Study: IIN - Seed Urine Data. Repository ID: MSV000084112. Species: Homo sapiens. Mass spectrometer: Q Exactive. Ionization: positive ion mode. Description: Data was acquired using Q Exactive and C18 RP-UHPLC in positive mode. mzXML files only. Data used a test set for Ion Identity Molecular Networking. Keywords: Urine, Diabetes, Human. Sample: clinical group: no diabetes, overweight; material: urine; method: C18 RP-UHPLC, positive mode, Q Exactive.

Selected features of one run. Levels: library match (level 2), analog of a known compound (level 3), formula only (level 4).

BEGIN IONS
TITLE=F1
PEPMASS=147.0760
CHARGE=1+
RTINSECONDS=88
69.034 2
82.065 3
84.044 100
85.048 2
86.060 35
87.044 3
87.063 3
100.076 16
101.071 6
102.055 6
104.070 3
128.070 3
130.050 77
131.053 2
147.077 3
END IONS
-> The ion is C5H11N2O3+. May be an in-source fragment. (p = 1.00).
Peaks: 147.077 = C5H11N2O3+ precursor; 130.050 = C5H8NO3+ (loss of NH3); 102.055 = C4H8NO2+ (loss of CH3NO); 101.071 = C4H9N2O+ (loss of CH2O2); 86.060 = C4H8NO+ (loss of CH3NO2); 84.044 = C4H6NO+ (loss of CH5NO2)

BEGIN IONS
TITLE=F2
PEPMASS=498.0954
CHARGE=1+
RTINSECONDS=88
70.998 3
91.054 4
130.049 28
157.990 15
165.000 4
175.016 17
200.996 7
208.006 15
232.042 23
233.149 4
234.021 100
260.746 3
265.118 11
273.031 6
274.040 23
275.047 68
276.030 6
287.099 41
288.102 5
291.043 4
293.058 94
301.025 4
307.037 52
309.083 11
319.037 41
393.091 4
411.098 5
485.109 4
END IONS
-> Not annotated.

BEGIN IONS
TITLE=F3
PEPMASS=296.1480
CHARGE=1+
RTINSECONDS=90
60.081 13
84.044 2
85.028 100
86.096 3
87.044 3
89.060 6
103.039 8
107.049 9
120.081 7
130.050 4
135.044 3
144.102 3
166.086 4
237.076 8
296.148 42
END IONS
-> The ion is C15H22NO5+. Likely class: Fatty Acyls. (p = 1.00).
Ranked candidates for C15H21NO5 [M+H]+: 28% 4-hydroxyphenylacetoylcarnitine, C[N+](C)(C)CC(CC(=O)[O-])OC(=O)Cc1ccc(O)cc1; 3% C[N+](C)(C)CC(CC(=O)[O-])OC(=O)Cc1cccc(O)c1 (in silico); 69% none of these
Peaks: 296.148 = C15H22NO5+ precursor; 237.076 = C12H13O5+ (loss of C3H9N); 166.086 = C9H12NO2+; 130.050 = C5H8NO3+; 120.081 = C8H10N+; 107.049 = C7H7O+; 103.039 = C4H7O3+; 89.060 = C4H9O2+; 85.028 = C4H5O2+; 60.081 = C3H10N+

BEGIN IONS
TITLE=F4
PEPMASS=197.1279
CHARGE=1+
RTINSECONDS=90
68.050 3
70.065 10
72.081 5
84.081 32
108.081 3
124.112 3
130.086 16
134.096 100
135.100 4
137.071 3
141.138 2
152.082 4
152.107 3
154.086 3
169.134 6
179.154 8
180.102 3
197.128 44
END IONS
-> The ion is C10H17N2O2+. Likely class: Carboxylic acids and derivatives. (p = 1.00).
Peaks: 197.128 = C10H17N2O2+ precursor; 169.134 = C9H17N2O+ (loss of CO); 134.096 = C9H12N+ (loss of CH5NO2); 130.086 = C6H12NO2+ (loss of C4H5N); 84.081 = C5H10N+; 72.081 = C4H10N+; 70.065 = C4H8N+

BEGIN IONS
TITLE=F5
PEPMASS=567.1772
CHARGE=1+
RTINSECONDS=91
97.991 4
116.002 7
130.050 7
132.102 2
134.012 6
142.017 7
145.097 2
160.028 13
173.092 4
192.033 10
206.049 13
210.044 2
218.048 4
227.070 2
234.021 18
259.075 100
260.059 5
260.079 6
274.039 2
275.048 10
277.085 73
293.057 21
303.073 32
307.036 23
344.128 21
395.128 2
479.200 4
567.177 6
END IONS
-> Not annotated.

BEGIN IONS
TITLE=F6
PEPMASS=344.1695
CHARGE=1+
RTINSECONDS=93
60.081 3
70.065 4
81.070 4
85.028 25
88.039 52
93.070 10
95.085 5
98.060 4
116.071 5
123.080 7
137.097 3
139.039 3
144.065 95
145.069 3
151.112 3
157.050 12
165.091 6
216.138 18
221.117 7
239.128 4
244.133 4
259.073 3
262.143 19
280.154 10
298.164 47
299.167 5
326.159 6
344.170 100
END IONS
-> C16H26NO7+; most likely C16H25NO7 as [M+H]+. No structure assigned. Likely class: Carboxylic acids and derivatives. (p = 0.91).
Peaks: 344.170 = C16H26NO7+ precursor; 326.159 = C16H24NO6+ (loss of H2O); 298.164 = C15H24NO5+ (loss of CH2O2); 280.154 = C15H22NO4+ (loss of CH2O2 + H2O); 262.143 = C15H20NO3+ (loss of CH6O4); 244.133 = C15H18NO2+; 239.128 = C13H19O4+; 221.117 = C13H17O3+; 216.138 = C14H18NO+; 165.091 = C10H13O2+; 157.050 = C7H9O4+; 144.065 = C6H10NO3+; 123.080 = C8H11O+; 116.071 = C5H10NO2+; 98.060 = C5H8NO+; 95.085 = C7H11+; 93.070 = C7H9+; 88.039 = C3H6NO2+; 85.028 = C4H5O2+; 81.070 = C6H9+

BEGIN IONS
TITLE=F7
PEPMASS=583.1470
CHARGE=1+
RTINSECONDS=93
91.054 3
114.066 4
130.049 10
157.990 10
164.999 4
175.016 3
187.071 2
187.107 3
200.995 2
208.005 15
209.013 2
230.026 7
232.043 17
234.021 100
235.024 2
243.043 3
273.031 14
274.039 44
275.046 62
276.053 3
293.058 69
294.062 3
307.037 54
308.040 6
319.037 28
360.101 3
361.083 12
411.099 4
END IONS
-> No annotation.

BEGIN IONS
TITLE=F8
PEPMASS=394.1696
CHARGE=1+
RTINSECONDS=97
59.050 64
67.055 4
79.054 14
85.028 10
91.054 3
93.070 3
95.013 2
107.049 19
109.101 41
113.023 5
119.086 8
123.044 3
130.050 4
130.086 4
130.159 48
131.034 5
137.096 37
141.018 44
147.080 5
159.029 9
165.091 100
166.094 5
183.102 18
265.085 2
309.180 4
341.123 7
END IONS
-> The ion is C16H28NO10+. (p = 1.00).
Peaks: 341.123 = C16H21O8+ (loss of 2 H2O + NH3); 183.102 = C10H15O3+; 165.091 = C10H13O2+; 159.029 = C6H7O5+; 147.080 = C10H11O+; 141.018 = C6H5O4+; 137.096 = C9H13O+; 131.034 = C5H7O4+; 119.086 = C9H11+; 113.023 = C5H5O3+; 109.101 = C8H13+; 107.049 = C7H7O+; 85.028 = C4H5O2+; 79.054 = C6H7+; 59.050 = C3H7O+

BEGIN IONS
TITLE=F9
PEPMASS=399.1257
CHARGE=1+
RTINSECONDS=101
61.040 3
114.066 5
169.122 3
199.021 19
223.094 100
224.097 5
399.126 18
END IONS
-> C16H24NaO10+; most likely C16H24O10 as [M+Na]+. No structure assigned. (p = 0.96).
Peaks: 399.126 = C16H24NaO10+ precursor; 223.094 = C10H16NaO4+; 199.021 = C6H8NaO6+

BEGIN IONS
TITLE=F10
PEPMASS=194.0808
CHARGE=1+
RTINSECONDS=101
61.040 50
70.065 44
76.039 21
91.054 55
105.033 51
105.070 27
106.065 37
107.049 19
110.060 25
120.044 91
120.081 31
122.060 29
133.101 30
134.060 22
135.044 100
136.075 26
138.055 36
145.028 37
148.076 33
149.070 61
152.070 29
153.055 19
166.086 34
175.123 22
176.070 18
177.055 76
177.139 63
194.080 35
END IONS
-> C10H12NO3+; most likely C10H11NO3 as [M+H]+. No structure assigned. (p = 0.77).
Ranked candidates for C10H11NO3 [M+H]+: 14% Phenylacetylglycine, O=C(O)CNC(=O)Cc1ccccc1; 86% none of these
Peaks: 194.080 = C10H12NO3+ precursor; 177.055 = C10H9O3+ (loss of NH3); 176.070 = C10H10NO2+ (loss of H2O); 166.086 = C9H12NO2+ (loss of CO); 153.055 = C8H9O3+ (loss of C2H3N); 152.070 = C8H10NO2+ (loss of C2H2O); 148.076 = C9H10NO+ (loss of CH2O2); 145.028 = C9H5O2+ (loss of CH7NO); 138.055 = C7H8NO2+ (loss of C3H4O); 136.075 = C8H10NO+ (loss of C2H2O2); 135.044 = C8H7O2+ (loss of C2H5NO); 134.060 = C8H8NO+ (loss of C2H4O2); 122.060 = C7H8NO+ (loss of C3H4O2); 120.081 = C8H10N+ (loss of C2H2O3); 120.044 = C7H6NO+ (loss of C3H6O2); 110.060 = C6H8NO+ (loss of C4H4O2); 107.049 = C7H7O+ (loss of C3H5NO2); 106.065 = C7H8N+ (loss of C3H4O3); 105.070 = C8H9+ (loss of C2H3NO3); 105.033 = C7H5O+ (loss of C3H7NO2); 91.054 = C7H7+; 76.039 = C2H6NO2+; 70.065 = C4H8N+

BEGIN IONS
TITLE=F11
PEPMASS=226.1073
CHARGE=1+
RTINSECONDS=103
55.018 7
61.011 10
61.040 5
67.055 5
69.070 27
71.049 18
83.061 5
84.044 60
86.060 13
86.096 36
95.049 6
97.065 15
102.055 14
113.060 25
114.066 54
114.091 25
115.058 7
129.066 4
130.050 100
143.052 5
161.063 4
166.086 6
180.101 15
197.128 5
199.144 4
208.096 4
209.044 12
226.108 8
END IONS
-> The ion is C11H16NO4+. Likely class: Carboxylic acids and derivatives. (p = 0.99).
Peaks: 226.108 = C11H16NO4+ precursor; 208.096 = C11H14NO3+ (loss of H2O); 180.101 = C10H14NO2+ (loss of CH2O2); 166.086 = C9H12NO2+ (loss of C2H4O2); 130.050 = C5H8NO3+ (loss of C6H8O); 114.091 = C6H12NO+; 113.060 = C6H9O2+; 102.055 = C4H8NO2+; 97.065 = C6H9O+; 95.049 = C6H7O+; 86.096 = C5H12N+; 86.060 = C4H8NO+; 84.044 = C4H6NO+; 71.049 = C4H7O+; 69.070 = C5H9+; 67.055 = C5H7+; 55.018 = C3H3O+

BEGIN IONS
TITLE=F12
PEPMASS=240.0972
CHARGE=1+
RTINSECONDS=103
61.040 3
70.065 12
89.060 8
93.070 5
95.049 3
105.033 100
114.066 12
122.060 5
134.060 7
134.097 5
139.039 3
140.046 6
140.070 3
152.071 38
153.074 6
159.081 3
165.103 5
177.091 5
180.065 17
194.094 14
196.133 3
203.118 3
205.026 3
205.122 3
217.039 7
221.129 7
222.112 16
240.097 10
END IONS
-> The ion is C10H14N3O4+. (p = 0.99).
Peaks: 240.097 = C10H14N3O4+ precursor; 180.065 = C9H10NO3+ (loss of CH4N2O); 165.103 = C9H13N2O+ (loss of CHNO3); 152.071 = C8H10NO2+ (loss of C2H4N2O2); 140.046 = C5H6N3O2+; 134.097 = C9H12N+; 134.060 = C8H8NO+; 122.060 = C7H8NO+; 114.066 = C4H8N3O+; 105.033 = C7H5O+; 93.070 = C7H9+; 89.060 = C4H9O2+; 70.065 = C4H8N+

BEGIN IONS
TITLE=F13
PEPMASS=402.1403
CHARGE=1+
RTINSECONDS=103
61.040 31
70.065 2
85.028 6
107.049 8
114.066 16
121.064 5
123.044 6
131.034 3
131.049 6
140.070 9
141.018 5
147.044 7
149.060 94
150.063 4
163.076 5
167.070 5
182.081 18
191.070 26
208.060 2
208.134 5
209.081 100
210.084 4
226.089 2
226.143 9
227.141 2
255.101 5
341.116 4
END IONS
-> C17H24NO10+; most likely C17H20O10 as [M+NH4]+. No structure assigned. (p = 0.96).
Ranked candidates for C17H20O10 [M+NH4]+: 18% O=C1CCC(Cc2ccc(O)c(OC3OC(C(=O)O)C(O)C(O)C3O)c2)O1; 10% O=C1CCC(Cc2ccc(OC3OC(C(=O)O)C(O)C(O)C3O)c(O)c2)O1; 72% none of these
Peaks: 255.101 = C16H15O3+; 226.143 = C12H20NO3+; 209.081 = C11H13O4+; 208.134 = C12H18NO2+; 191.070 = C11H11O3+; 182.081 = C9H12NO3+; 167.070 = C9H11O3+; 163.076 = C10H11O2+; 149.060 = C9H9O2+; 147.044 = C9H7O2+; 141.018 = C6H5O4+; 131.049 = C9H7O+; 123.044 = C7H7O2+; 121.064 = C8H9O+; 107.049 = C7H7O+; 85.028 = C4H5O2+

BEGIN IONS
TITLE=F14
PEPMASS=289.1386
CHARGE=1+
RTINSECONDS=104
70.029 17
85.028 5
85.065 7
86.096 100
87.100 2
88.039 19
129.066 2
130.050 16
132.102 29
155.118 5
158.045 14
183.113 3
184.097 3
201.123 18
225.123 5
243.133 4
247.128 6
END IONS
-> C12H21N2O6+; most likely C12H20N2O6 as [M+H]+. No structure assigned. Likely class: Carboxylic acids and derivatives. (p = 0.99).
Peaks: 247.128 = C10H19N2O5+ (loss of C2H2O); 225.123 = C11H17N2O3+ (loss of CH2O2 + H2O); 201.123 = C9H17N2O3+ (loss of C3H4O3); 158.045 = C6H8NO4+; 155.118 = C8H15N2O+; 132.102 = C6H14NO2+; 130.050 = C5H8NO3+; 88.039 = C3H6NO2+; 86.096 = C5H12N+; 85.065 = C5H9O+; 85.028 = C4H5O2+; 70.029 = C3H4NO+

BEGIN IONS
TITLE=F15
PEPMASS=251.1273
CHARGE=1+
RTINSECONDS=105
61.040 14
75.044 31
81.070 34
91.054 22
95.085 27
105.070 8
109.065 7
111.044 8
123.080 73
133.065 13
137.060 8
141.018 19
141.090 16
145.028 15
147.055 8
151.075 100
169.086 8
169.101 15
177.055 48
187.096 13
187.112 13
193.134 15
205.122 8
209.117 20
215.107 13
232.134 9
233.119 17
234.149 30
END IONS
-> C14H19O4+; most likely C14H18O4 as [M+H]+. No structure assigned. (p = 0.85).
Peaks: 215.107 = C14H15O2+ (loss of 2 H2O); 209.117 = C12H17O3+ (loss of C2H2O); 205.122 = C13H17O2+ (loss of CH2O2); 187.112 = C13H15O+ (loss of CH2O2 + H2O); 187.096 = C9H15O4+ (loss of C5H4); 177.055 = C10H9O3+ (loss of C4H10O); 169.101 = C13H13+ (loss of CH6O4); 169.086 = C9H13O3+ (loss of C5H6O); 151.075 = C9H11O2+; 141.090 = C8H13O2+; 141.018 = C6H5O4+; 137.060 = C8H9O2+; 133.065 = C9H9O+; 123.080 = C8H11O+; 111.044 = C6H7O2+; 109.065 = C7H9O+; 105.070 = C8H9+; 95.085 = C7H11+; 91.054 = C7H7+; 81.070 = C6H9+; 75.044 = C3H7O2+

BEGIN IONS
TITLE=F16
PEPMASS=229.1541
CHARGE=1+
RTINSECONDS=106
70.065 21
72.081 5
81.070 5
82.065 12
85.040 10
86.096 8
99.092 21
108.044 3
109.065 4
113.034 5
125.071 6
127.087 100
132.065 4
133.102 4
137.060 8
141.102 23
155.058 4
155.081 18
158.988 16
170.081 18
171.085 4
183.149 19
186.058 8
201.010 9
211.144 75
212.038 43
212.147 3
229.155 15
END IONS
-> C11H21N2O3+; most likely C11H20N2O3 as [M+H]+. No structure assigned. Likely class: Carboxylic acids and derivatives. (p = 0.96).
Peaks: 229.155 = C11H21N2O3+ precursor; 211.144 = C11H19N2O2+ (loss of H2O); 183.149 = C10H19N2O+ (loss of CH2O2); 170.081 = C8H12NO3+ (loss of C3H9N); 155.081 = C7H11N2O2+ (loss of C4H10O); 141.102 = C7H13N2O+ (loss of C4H8O2); 137.060 = C8H9O2+ (loss of C3H12N2O); 133.102 = C10H13+ (loss of CH8N2O3); 132.065 = C5H10NO3+ (loss of C6H11N); 127.087 = C6H11N2O+; 125.071 = C6H9N2O+; 113.034 = C4H5N2O2+; 109.065 = C7H9O+; 99.092 = C5H11N2+; 86.096 = C5H12N+; 85.040 = C3H5N2O+; 82.065 = C5H8N+; 81.070 = C6H9+; 72.081 = C4H10N+; 70.065 = C4H8N+

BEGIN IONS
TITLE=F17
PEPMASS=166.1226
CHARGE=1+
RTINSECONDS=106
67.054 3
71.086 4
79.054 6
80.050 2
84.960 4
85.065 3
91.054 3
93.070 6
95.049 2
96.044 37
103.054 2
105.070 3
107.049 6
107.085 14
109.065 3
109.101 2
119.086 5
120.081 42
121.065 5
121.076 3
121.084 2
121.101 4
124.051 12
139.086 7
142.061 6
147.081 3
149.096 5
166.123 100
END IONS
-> The ion is C10H16NO+. (p = 0.93).
Peaks: 166.123 = C10H16NO+ precursor; 149.096 = C10H13O+ (loss of NH3); 121.101 = C9H13+ (loss of CH3NO); 121.065 = C8H9O+ (loss of C2H7N); 120.081 = C8H10N+ (loss of C2H6O); 119.086 = C9H11+ (loss of CH5NO); 109.101 = C8H13+ (loss of C2H3NO); 109.065 = C7H9O+ (loss of C3H7N); 107.085 = C8H11+ (loss of C2H5NO); 107.049 = C7H7O+ (loss of C3H9N); 105.070 = C8H9+ (loss of C2H7NO); 103.054 = C8H7+ (loss of C2H9NO); 96.044 = C5H6NO+ (loss of C5H10); 95.049 = C6H7O+ (loss of C4H9N); 93.070 = C7H9+ (loss of C3H7NO); 91.054 = C7H7+ (loss of C3H9NO); 85.065 = C5H9O+ (loss of C5H7N); 80.050 = C5H6N+ (loss of C5H10O); 79.054 = C6H7+ (loss of C4H9NO); 71.086 = C5H11+ (loss of C5H5NO); 67.054 = C5H7+ (loss of C5H9NO)

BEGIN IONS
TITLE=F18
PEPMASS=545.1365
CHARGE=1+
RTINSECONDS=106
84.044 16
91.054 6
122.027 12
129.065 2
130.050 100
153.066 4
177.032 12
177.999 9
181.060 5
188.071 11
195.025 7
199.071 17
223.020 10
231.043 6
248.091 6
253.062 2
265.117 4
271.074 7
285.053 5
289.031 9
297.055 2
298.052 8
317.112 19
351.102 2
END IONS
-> C21H29N4O9S2+; most likely C21H28N4O9S2 as [M+H]+. No structure assigned. Likely class: Carboxylic acids and derivatives. (p = 0.99).
Ranked candidates for C21H28N4O9S2 [M+H]+: 20% NC(CSSCC(NC(=O)CCC(NC(=O)Cc1ccccc1)C(=O)O)C(=O)NCC(=O)O)C(=O)O (in silico); 80% none of these
Peaks: 285.053 = C11H13N2O5S+; 265.117 = C13H17N2O4+; 248.091 = C13H14NO4+; 199.071 = C8H11N2O4+; 188.071 = C11H10NO2+; 181.060 = C8H9N2O3+; 153.066 = C7H9N2O2+; 130.050 = C5H8NO3+; 122.027 = C3H8NO2S+; 91.054 = C7H7+; 84.044 = C4H6NO+

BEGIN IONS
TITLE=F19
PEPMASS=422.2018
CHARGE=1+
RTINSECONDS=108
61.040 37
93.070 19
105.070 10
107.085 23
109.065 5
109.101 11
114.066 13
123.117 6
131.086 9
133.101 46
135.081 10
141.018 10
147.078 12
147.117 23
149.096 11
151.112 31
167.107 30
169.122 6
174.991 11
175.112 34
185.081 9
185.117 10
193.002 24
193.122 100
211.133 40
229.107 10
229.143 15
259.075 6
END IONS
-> C18H32NO10+; most likely C18H28O10 as [M+NH4]+. No structure assigned. (p = 0.95).
Peaks: 229.143 = C12H21O4+; 229.107 = C11H17O5+; 211.133 = C12H19O3+; 193.122 = C12H17O2+; 185.117 = C10H17O3+; 185.081 = C9H13O4+; 175.112 = C12H15O+; 169.122 = C10H17O2+; 167.107 = C10H15O2+; 151.112 = C10H15O+; 149.096 = C10H13O+; 147.117 = C11H15+; 141.018 = C6H5O4+; 135.081 = C9H11O+; 133.101 = C10H13+; 131.086 = C10H11+; 123.117 = C9H15+; 109.101 = C8H13+; 109.065 = C7H9O+; 107.085 = C8H11+; 105.070 = C8H9+; 93.070 = C7H9+

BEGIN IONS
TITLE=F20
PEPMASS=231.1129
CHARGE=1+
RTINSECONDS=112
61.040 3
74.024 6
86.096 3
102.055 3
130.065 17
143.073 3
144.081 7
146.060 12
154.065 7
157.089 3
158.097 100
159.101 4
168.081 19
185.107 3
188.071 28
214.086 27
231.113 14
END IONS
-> C13H14N2O2, seen as [M+H]+. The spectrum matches Tetrahydroharman-3-carboxylic acid, CC1NC(C(=O)O)Cc2c1[nH]c1ccccc21 (MSI level 2).
Peaks: 231.113 = C13H15N2O2+ precursor; 214.086 = C13H12NO2+ (loss of NH3); 188.071 = C11H10NO2+ (loss of C2H5N); 185.107 = C12H13N2+ (loss of CH2O2); 168.081 = C12H10N+ (loss of CH5NO2); 158.097 = C11H12N+ (loss of C2H3NO2); 154.065 = C11H8N+ (loss of C2H7NO2); 146.060 = C9H8NO+ (loss of C4H7NO); 144.081 = C10H10N+ (loss of C3H5NO2); 130.065 = C9H8N+ indolylmethyl (quinolinium); 102.055 = C4H8NO2+; 74.024 = C2H4NO2+

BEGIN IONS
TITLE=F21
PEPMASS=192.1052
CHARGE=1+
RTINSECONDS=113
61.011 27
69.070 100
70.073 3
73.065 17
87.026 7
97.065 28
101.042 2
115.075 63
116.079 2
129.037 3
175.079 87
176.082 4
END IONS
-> The ion is C8H18NO2S+. (p = 1.00).
Peaks: 175.079 = C8H15O2S+ (loss of NH3); 115.075 = C6H11O2+ (loss of C2H7NS); 97.065 = C6H9O+ (loss of C2H9NOS); 87.026 = C4H7S+; 73.065 = C4H9O+; 69.070 = C5H9+; 61.011 = C2H5S+

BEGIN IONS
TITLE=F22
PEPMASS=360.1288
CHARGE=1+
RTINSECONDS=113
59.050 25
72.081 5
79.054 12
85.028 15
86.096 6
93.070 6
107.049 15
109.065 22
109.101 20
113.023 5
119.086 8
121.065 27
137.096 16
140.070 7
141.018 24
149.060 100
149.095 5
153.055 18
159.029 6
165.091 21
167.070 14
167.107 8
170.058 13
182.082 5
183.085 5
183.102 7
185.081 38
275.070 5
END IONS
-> The ion is C15H22NO9+. Likely class: Organooxygen compounds. (p = 0.94).
Peaks: 185.081 = C9H13O4+; 183.102 = C10H15O3+; 182.082 = C9H12NO3+; 170.058 = C8H10O4+•; 167.107 = C10H15O2+; 167.070 = C9H11O3+; 165.091 = C10H13O2+; 159.029 = C6H7O5+; 153.055 = C8H9O3+; 149.095 = C10H13O+; 149.060 = C9H9O2+; 141.018 = C6H5O4+; 137.096 = C9H13O+; 121.065 = C8H9O+; 119.086 = C9H11+; 113.023 = C5H5O3+; 109.101 = C8H13+; 109.065 = C7H9O+; 107.049 = C7H7O+; 93.070 = C7H9+; 85.028 = C4H5O2+; 79.054 = C6H7+; 59.050 = C3H7O+
